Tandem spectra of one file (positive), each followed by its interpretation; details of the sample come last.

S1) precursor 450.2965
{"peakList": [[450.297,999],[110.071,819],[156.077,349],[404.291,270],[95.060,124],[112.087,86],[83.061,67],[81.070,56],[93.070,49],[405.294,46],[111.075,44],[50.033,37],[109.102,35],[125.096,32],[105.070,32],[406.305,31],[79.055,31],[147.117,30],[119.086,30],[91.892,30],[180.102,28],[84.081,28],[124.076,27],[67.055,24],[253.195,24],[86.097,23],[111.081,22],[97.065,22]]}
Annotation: Tentative composition C24H40N3O5+. Retention time: 208 s.
Peak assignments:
  450.297 = C24H40N3O5+ precursor
  404.291 = C23H38N3O3+ (CH2O2 lost)
  156.077 = C6H10N3O2+
  112.087 = C5H10N3+
  110.071 = C5H8N3+
  109.102 = C8H13+
  95.060 = C5H7N2+
  93.070 = C7H9+
  83.061 = C4H7N2+
  81.070 = C6H9+

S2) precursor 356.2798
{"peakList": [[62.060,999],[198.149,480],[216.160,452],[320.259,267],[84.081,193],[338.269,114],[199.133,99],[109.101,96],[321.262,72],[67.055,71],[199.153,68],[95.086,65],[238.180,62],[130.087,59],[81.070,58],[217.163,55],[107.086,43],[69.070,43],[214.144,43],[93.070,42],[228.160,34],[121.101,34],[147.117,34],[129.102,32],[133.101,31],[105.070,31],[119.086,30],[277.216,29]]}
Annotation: Ion C20H38NO4+, likely [M+H]+ of C20H37NO4; structure open. Class: Organonitrogen compounds. Retention time: 208 s.
Peak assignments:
  338.269 = C20H36NO3+ (H2O lost)
  320.259 = C20H34NO2+ (2 H2O lost)
  238.180 = C14H24NO2+
  216.160 = C11H22NO3+
  214.144 = C11H20NO3+
  199.133 = C11H19O3+
  198.149 = C11H20NO2+
  130.087 = C6H12NO2+
  109.101 = C8H13+
  107.086 = C8H11+
  95.086 = C7H11+
  93.070 = C7H9+
  84.081 = C5H10N+
  81.070 = C6H9+
  69.070 = C5H9+
  67.055 = C5H7+
  62.060 = C2H8NO+

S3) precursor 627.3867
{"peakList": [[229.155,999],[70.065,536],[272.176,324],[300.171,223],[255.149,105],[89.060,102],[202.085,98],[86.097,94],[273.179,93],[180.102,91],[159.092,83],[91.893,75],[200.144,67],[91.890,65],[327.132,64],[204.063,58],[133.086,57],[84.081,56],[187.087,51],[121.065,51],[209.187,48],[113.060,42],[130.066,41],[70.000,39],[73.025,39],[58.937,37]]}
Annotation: The ion is C33H51N6O6+. Class: Polypeptides. Retention time: 210 s.
Peak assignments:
  327.132 = C13H19N4O6+
  300.171 = C17H22N3O2+
  272.176 = C16H22N3O+
  255.149 = C16H19N2O+
  229.155 = C11H21N2O3+
  200.144 = C14H18N+
  187.087 = C11H11N2O+
  180.102 = C10H14NO2+
  159.092 = C10H11N2+
  130.066 = C9H8N+
  121.065 = C8H9O+
  113.060 = C6H9O2+
  86.097 = C5H12N+
  84.081 = C5H10N+
  70.065 = C4H8N+

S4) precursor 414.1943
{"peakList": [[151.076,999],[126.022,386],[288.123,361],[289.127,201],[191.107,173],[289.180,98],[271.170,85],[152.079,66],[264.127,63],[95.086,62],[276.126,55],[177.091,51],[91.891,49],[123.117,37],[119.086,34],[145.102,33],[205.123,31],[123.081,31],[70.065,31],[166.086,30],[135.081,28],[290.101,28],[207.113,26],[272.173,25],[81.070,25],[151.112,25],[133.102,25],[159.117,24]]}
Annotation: Ion C20H32NO6S+, likely [M+H]+ of C20H31NO6S; structure open. Class: Benzopyrans. Retention time: 216 s.
Peak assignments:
  289.180 = C18H25O3+
  289.127 = C17H21O2S+
  276.126 = C12H22NO4S+
  271.170 = C18H23O2+
  264.127 = C11H22NO4S+
  191.107 = C12H15O2+
  177.091 = C11H13O2+
  151.076 = C9H11O2+
  126.022 = C2H8NO3S+
  95.086 = C7H11+
Structure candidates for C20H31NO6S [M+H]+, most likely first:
  Cc1c(O)cc2c(c1C)OC(C)(CCCC(C)C(=O)NCCS(=O)(=O)O)CC2 (in silico), p=0.23
  not listed, p=0.77

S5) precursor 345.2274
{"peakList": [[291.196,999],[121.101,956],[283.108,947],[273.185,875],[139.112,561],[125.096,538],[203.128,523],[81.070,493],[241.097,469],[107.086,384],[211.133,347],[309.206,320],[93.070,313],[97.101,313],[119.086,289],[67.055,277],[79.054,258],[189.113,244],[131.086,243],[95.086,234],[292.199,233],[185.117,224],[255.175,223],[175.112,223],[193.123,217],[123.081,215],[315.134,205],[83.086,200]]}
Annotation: Ion C18H33O6+, likely [M+H]+ of C18H32O6; structure open. Retention time: 219 s.
Peak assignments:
  309.206 = C18H29O4+ (2 H2O lost)
  291.196 = C18H27O3+ (3 H2O lost)
  273.185 = C18H25O2+ (H8O4 lost)
  255.175 = C18H23O+ (H10O5 lost)
  211.133 = C12H19O3+
  203.128 = C10H19O4+
  189.113 = C9H17O4+
  185.117 = C10H17O3+
  175.112 = C12H15O+
  139.112 = C9H15O+
  131.086 = C10H11+
  125.096 = C8H13O+
  123.081 = C8H11O+
  121.101 = C9H13+
  119.086 = C9H11+
  107.086 = C8H11+
  97.101 = C7H13+
  95.086 = C7H11+
  93.070 = C7H9+
  83.086 = C6H11+
  81.070 = C6H9+
  79.054 = C6H7+
  67.055 = C5H7+
Structure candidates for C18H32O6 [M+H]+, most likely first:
  delta14-9-PhytoF, CCC(O)C=CC(O)C1CC(O)C(CCCCCCCC(=O)O)O1, p=0.13
  FA 18:2+4O, CCC(O)C1CC(O)C(C=CC(O)CCCCCCCC(=O)O)O1, p=0.08
  delta10-13-PhytoF, CCC1OC(C(O)C=CC(O)CCCCCCCC(=O)O)CC1O, p=0.06
  delta14-10-PhytoF, CCC(O)C=CC1OC(C(O)CCCCCCCC(=O)O)CC1O, p=0.04
  not listed, p=0.69

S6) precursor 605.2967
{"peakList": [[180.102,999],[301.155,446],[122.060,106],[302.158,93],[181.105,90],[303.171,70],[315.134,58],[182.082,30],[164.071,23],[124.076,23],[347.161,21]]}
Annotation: The ion is C33H41N4O7+. Class: Tetrapyrroles and derivatives. Retention time: 219 s.
Peak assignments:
  315.134 = C17H19N2O4+
  303.171 = C17H23N2O3+
  301.155 = C17H21N2O3+
  180.102 = C10H14NO2+
  122.060 = C7H8NO+

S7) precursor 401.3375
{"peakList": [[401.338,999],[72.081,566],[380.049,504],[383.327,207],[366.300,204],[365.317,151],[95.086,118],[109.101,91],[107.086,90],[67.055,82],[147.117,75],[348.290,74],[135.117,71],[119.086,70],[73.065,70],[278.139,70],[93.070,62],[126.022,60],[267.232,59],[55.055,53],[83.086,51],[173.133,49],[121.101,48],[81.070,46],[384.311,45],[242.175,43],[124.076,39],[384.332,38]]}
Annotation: Ion C22H45N2O4+, likely [M+H]+ of C22H44N2O4; structure open. Retention time: 220 s.
Peak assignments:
  401.338 = C22H45N2O4+ precursor
  384.311 = C22H42NO4+ (NH3 lost)
  383.327 = C22H43N2O3+ (H2O lost)
  366.300 = C22H40NO3+ (H2O + NH3 lost)
  365.317 = C22H41N2O2+ (2 H2O lost)
  348.290 = C22H38NO2+ (2 H2O + NH3 lost)
  267.232 = C17H31O2+
  242.175 = C13H24NO3+
  173.133 = C13H17+
  147.117 = C11H15+
  135.117 = C10H15+
  124.076 = C7H10NO+
  121.101 = C9H13+
  119.086 = C9H11+
  109.101 = C8H13+
  107.086 = C8H11+
  95.086 = C7H11+
  93.070 = C7H9+
  83.086 = C6H11+
  81.070 = C6H9+
  73.065 = C4H9O+
  72.081 = C4H10N+
  67.055 = C5H7+
  55.055 = C4H7+

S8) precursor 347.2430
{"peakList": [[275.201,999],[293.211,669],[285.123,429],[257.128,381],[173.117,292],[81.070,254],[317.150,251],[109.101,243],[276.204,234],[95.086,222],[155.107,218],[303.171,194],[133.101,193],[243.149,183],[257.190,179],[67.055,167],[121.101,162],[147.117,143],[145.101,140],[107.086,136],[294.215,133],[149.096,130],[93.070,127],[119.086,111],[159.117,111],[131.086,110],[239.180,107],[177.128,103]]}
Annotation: Ion C18H35O6+, likely [M+H]+ of C18H34O6; structure open. Retention time: 222 s.
Peak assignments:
  293.211 = C18H29O3+ (3 H2O lost)
  275.201 = C18H27O2+ (H8O4 lost)
  257.190 = C18H25O+ (H10O5 lost)
  177.128 = C12H17O+
  173.117 = C9H17O3+
  159.117 = C12H15+
  155.107 = C9H15O2+
  149.096 = C10H13O+
  147.117 = C11H15+
  145.101 = C11H13+
  133.101 = C10H13+
  131.086 = C10H11+
  121.101 = C9H13+
  119.086 = C9H11+
  109.101 = C8H13+
  107.086 = C8H11+
  95.086 = C7H11+
  93.070 = C7H9+
  81.070 = C6H9+
  67.055 = C5H7+

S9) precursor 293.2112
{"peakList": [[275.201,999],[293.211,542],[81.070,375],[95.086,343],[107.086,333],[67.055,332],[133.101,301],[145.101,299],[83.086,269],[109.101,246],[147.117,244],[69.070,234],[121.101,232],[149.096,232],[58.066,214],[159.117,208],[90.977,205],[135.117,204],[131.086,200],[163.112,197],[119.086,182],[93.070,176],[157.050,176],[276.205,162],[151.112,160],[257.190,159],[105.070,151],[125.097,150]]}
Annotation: The ion is C18H29O3+. Class: Fatty Acyls. May be an in-source fragment of S8. Retention time: 222 s.
Peak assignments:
  293.211 = C18H29O3+ precursor
  275.201 = C18H27O2+ (H2O lost)
  257.190 = C18H25O+ (2 H2O lost)
  163.112 = C11H15O+
  159.117 = C12H15+
  151.112 = C10H15O+
  149.096 = C10H13O+
  147.117 = C11H15+
  145.101 = C11H13+
  135.117 = C10H15+
  133.101 = C10H13+
  131.086 = C10H11+
  125.097 = C8H13O+
  121.101 = C9H13+
  119.086 = C9H11+
  109.101 = C8H13+
  107.086 = C8H11+
  105.070 = C8H9+
  95.086 = C7H11+
  93.070 = C7H9+
  83.086 = C6H11+
  81.070 = C6H9+
  69.070 = C5H9+
  67.055 = C5H7+

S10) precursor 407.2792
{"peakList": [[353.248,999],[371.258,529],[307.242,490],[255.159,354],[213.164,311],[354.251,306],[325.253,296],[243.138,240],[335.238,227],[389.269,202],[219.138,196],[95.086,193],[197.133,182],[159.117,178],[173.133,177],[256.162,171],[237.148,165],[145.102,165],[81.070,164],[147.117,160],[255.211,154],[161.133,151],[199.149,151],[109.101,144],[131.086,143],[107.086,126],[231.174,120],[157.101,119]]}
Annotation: [M+H]+ of C24H38O5. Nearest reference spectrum 3-alpha-7-beta-12-keto, CC(CCC(=O)O)C1CCC2C3C(O)CC4CC(O)CCC4(C)C3CC(=O)C12C; the fit is partial, so an isomer is as likely. Belongs to Steroids and steroid derivatives. Retention time: 223 s.
Peak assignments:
  389.269 = C24H37O4+ (H2O lost)
  371.258 = C24H35O3+ (2 H2O lost)
  353.248 = C24H33O2+ (3 H2O lost)
  335.238 = C24H31O+ (H8O4 lost)
  325.253 = C23H33O+ (CH6O4 lost)
  307.242 = C23H31+
  231.174 = C16H23O+
  213.164 = C16H21+
  199.149 = C15H19+
  197.133 = C15H17+
  173.133 = C13H17+
  161.133 = C12H17+
  159.117 = C12H15+
  157.101 = C12H13+
  147.117 = C11H15+
  145.102 = C11H13+
  131.086 = C10H11+
  109.101 = C8H13+
  107.086 = C8H11+
  95.086 = C7H11+
  81.070 = C6H9+

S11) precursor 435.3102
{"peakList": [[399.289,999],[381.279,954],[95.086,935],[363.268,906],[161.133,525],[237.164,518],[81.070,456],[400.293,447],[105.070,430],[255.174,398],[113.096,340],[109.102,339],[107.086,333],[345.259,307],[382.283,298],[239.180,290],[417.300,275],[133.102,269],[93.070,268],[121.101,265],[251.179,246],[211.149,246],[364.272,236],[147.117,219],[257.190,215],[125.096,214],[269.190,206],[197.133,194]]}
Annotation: The ion is C26H43O5+. Class: Steroids and steroid derivatives. Retention time: 223 s.
Peak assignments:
  417.300 = C26H41O4+ (H2O lost)
  399.289 = C26H39O3+ (2 H2O lost)
  381.279 = C26H37O2+ (3 H2O lost)
  363.268 = C26H35O+ (H8O4 lost)
  345.259 = C26H33+ (H10O5 lost)
  257.190 = C18H25O+
  239.180 = C18H23+
  237.164 = C18H21+
  211.149 = C16H19+
  197.133 = C15H17+
  161.133 = C12H17+
  147.117 = C11H15+
  133.102 = C10H13+
  125.096 = C8H13O+
  121.101 = C9H13+
  113.096 = C7H13O+
  109.102 = C8H13+
  107.086 = C8H11+
  105.070 = C8H9+
  95.086 = C7H11+
  93.070 = C7H9+
  81.070 = C6H9+

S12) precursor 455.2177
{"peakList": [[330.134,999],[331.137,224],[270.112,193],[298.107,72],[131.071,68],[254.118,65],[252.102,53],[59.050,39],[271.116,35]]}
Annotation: The ion is C25H31N2O6+. Retention time: 224 s.
Peak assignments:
  330.134 = C18H20NO5+
  298.107 = C17H16NO4+
  270.112 = C16H16NO3+
  254.118 = C16H16NO2+
  252.102 = C16H14NO2+
  131.071 = C6H11O3+

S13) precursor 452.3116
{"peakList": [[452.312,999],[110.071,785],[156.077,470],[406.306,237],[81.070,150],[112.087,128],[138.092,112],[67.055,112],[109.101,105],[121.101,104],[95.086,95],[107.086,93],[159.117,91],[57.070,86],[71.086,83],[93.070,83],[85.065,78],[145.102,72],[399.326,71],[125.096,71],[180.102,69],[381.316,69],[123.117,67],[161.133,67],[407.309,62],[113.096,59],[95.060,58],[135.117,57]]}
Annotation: Tentative composition C24H42N3O5+. Retention time: 225 s.
Peak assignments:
  452.312 = C24H42N3O5+ precursor
  406.306 = C23H40N3O3+ (CH2O2 lost)
  180.102 = C10H14NO2+
  161.133 = C12H17+
  159.117 = C12H15+
  156.077 = C6H10N3O2+
  145.102 = C11H13+
  138.092 = C8H12NO+
  135.117 = C10H15+
  125.096 = C8H13O+
  123.117 = C9H15+
  121.101 = C9H13+
  113.096 = C7H13O+
  112.087 = C5H10N3+
  110.071 = C5H8N3+
  109.101 = C8H13+
  107.086 = C8H11+
  95.086 = C7H11+
  95.060 = C5H7N2+
  93.070 = C7H9+
  85.065 = C5H9O+
  81.070 = C6H9+
  71.086 = C5H11+
  67.055 = C5H7+
  57.070 = C4H9+
Structure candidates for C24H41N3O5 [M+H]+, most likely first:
  O=C(O)CCCCCCCCCCCCCCCCC(=O)NC(Cc1cnc[nH]1)C(=O)O (in silico), p=0.11
  not listed, p=0.89

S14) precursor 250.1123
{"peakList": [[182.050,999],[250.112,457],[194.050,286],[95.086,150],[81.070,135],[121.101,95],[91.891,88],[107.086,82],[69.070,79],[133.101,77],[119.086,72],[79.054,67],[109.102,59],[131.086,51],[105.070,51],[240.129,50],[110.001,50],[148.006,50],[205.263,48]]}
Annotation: Tentative composition C11H16N5S+. Retention time: 226 s.
Peak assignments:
  250.112 = C11H16N5S+ precursor
  194.050 = C7H8N5S+ (C4H8 lost)
  182.050 = C6H8N5S+ (C5H8 lost)
  109.102 = C8H13+
  107.086 = C8H11+
  105.070 = C8H9+
  95.086 = C7H11+
  81.070 = C6H9+
  79.054 = C6H7+
  69.070 = C5H9+
Structure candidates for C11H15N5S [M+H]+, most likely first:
  N-(3-methylbut-2-enyl)-2-methylsulfanyl-7H-purin-6-amine, CSc1nc(NCC=C(C)C)c2[nH]cnc2n1, p=0.35
  not listed, p=0.65

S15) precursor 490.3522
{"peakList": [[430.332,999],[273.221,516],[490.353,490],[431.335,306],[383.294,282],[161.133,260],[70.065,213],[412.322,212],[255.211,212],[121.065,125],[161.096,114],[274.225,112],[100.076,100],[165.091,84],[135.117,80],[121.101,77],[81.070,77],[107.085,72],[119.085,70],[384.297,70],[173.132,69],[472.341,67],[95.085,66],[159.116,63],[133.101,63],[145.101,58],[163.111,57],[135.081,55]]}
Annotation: Ion C29H48NO5+, likely [M+H]+ of C29H47NO5; structure open. Class: Steroids and steroid derivatives. Retention time: 227 s.
Peak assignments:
  490.353 = C29H48NO5+ precursor
  430.332 = C27H44NO3+ (C2H4O2 lost)
  412.322 = C27H42NO2+ (C2H6O3 lost)
  383.294 = C26H39O2+
  273.221 = C19H29O+
  255.211 = C19H27+
  173.132 = C13H17+
  165.091 = C10H13O2+
  163.111 = C11H15O+
  161.133 = C12H17+
  161.096 = C11H13O+
  159.116 = C12H15+
  145.101 = C11H13+
  135.117 = C10H15+
  135.081 = C9H11O+
  133.101 = C10H13+
  121.101 = C9H13+
  121.065 = C8H9O+
  119.085 = C9H11+
  107.085 = C8H11+
  100.076 = C5H10NO+
  95.085 = C7H11+
  81.070 = C6H9+
  70.065 = C4H8N+
Structure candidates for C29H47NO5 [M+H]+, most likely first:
  CC(=O)OC1CC(CO)CNC12OC1CC3C4CCC5CC(O)CCC5(C)C4CCC3(C)C1C2C (in silico), p=0.10
  not listed, p=0.90

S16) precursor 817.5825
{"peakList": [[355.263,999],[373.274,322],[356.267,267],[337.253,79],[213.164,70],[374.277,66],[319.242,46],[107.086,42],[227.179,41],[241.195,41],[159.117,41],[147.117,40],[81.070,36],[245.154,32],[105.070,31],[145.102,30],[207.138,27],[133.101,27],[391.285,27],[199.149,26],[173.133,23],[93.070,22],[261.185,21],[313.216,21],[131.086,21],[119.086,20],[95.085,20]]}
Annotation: The ion is C48H81O10+. Class: Steroids and steroid derivatives. Retention time: 227 s.
Peak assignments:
  373.274 = C24H37O3+
  355.263 = C24H35O2+
  337.253 = C24H33O+
  319.242 = C24H31+
  241.195 = C18H25+
  227.179 = C17H23+
  213.164 = C16H21+
  159.117 = C12H15+
  147.117 = C11H15+
  107.086 = C8H11+
Structure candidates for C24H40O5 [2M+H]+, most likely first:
  Muricholic acid, CC(CCC(=O)O)C1CCC2C3C(O)C(O)C4CC(O)CCC4(C)C3CCC12C, p=0.30
  not listed, p=0.70

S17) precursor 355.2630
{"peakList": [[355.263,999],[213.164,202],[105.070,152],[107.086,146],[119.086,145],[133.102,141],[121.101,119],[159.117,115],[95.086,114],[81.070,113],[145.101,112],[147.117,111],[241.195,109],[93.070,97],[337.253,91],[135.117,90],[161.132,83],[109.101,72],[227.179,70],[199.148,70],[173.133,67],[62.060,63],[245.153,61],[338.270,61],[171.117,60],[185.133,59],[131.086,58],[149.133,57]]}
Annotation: The ion is C24H35O2+. Class: Steroids and steroid derivatives. Retention time: 227 s.
Peak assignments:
  355.263 = C24H35O2+ precursor
  337.253 = C24H33O+ (H2O lost)
  245.153 = C16H21O2+
  241.195 = C18H25+
  227.179 = C17H23+
  213.164 = C16H21+
  199.148 = C15H19+
  185.133 = C14H17+
  173.133 = C13H17+
  171.117 = C13H15+
  161.132 = C12H17+
  159.117 = C12H15+
  149.133 = C11H17+
  147.117 = C11H15+
  145.101 = C11H13+
  135.117 = C10H15+
  133.102 = C10H13+
  131.086 = C10H11+
  121.101 = C9H13+
  119.086 = C9H11+
  109.101 = C8H13+
  107.086 = C8H11+
  105.070 = C8H9+
  95.086 = C7H11+
  93.070 = C7H9+
  81.070 = C6H9+
Structure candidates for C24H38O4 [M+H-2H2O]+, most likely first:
  Apocholic acid, CC(CCC(=O)O)C1CCC2=C3CCC4CC(O)CCC4(C)C3CC(O)C21C, p=0.19
  CC(CCC(=O)O)C1CCC2C3C(O)CC4CCC=CC4(C)C3CC(O)C12C, p=0.11
  not listed, p=0.70

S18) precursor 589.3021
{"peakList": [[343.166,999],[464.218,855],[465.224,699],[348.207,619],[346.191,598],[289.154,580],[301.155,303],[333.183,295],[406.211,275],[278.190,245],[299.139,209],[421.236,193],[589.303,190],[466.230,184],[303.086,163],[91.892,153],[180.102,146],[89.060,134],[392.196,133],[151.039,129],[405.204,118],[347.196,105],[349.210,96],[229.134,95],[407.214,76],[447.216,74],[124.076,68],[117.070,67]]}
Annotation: Ion C33H41N4O6+, likely [M+H]+ of C33H40N4O6; structure open. Class: Tetrapyrroles and derivatives. Retention time: 228 s.
Peak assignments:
  589.303 = C33H41N4O6+ precursor
  464.218 = C26H30N3O5+
  447.216 = C28H31O5+
  421.236 = C25H31N3O3+•
  406.211 = C21H30N2O6+•
  405.204 = C24H27N3O3+•
  392.196 = C23H26N3O3+
  348.207 = C22H26N3O+
  346.191 = C22H24N3O+
  343.166 = C19H23N2O4+
  333.183 = C21H23N3O+•
  303.086 = C16H15O6+
  301.155 = C17H21N2O3+
  299.139 = C17H19N2O3+
  289.154 = C16H21N2O3+
  278.190 = C20H24N+
  229.134 = C14H17N2O+
  180.102 = C10H14NO2+
  151.039 = C8H7O3+
  124.076 = C7H10NO+
  117.070 = C9H9+
Structure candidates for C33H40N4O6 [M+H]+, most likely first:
  C=CC1=C(C)C(CC2=NC(=Cc3[nH]c(CC4NC(=O)C(C)=C4CC)c(C)c3CCC(=O)O)C(CCC(=O)O)=C2C)NC1=O, p=0.50
  not listed, p=0.50

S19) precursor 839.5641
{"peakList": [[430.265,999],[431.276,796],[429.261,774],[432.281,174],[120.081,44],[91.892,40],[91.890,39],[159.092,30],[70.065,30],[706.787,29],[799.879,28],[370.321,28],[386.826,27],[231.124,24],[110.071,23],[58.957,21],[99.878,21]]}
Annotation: The ion is C48H80NaO10+. Class: Steroids and steroid derivatives. Retention time: 228 s.
Peak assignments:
  431.276 = C24H40NaO5+
  429.261 = C24H38NaO5+

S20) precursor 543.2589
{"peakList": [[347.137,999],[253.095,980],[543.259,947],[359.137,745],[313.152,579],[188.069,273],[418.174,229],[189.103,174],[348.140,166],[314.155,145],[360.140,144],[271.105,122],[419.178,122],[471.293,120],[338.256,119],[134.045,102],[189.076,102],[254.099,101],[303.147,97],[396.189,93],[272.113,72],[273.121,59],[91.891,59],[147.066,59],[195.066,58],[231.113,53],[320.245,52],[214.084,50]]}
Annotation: Not annotated. Retention time: 230 s.

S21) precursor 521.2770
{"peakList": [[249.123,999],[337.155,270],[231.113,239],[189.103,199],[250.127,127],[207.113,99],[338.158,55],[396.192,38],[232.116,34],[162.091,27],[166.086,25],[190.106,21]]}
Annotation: No annotation. Retention time: 230 s.

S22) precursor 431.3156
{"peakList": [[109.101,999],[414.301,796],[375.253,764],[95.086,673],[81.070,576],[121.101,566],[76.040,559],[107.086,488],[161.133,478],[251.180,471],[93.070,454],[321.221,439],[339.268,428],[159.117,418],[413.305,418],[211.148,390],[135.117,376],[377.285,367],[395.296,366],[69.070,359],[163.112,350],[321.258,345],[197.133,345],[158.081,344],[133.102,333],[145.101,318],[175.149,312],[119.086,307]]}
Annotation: The ion is C27H43O4+. Retention time: 237 s.
Peak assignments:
  413.305 = C27H41O3+ (H2O lost)
  395.296 = C27H39O2+ (2 H2O lost)
  377.285 = C27H37O+ (3 H2O lost)
  375.253 = C23H35O4+ (C4H8 lost)
  321.258 = C24H33+
  211.148 = C16H19+
  197.133 = C15H17+
  175.149 = C13H19+
  163.112 = C11H15O+
  161.133 = C12H17+
  159.117 = C12H15+
  145.101 = C11H13+
  135.117 = C10H15+
  133.102 = C10H13+
  121.101 = C9H13+
  119.086 = C9H11+
  109.101 = C8H13+
  107.086 = C8H11+
  95.086 = C7H11+
  93.070 = C7H9+
  81.070 = C6H9+
  69.070 = C5H9+

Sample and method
Organism or sample type: Homo sapiens
Acquired on: Q Exactive
Preparation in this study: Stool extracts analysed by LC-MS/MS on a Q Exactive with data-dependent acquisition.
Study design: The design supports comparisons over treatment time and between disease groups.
This injection: time: week 6; clinical group: Crohn's disease; material: feces
Study: Untargeted Metabolomics Samples UCSD
Repository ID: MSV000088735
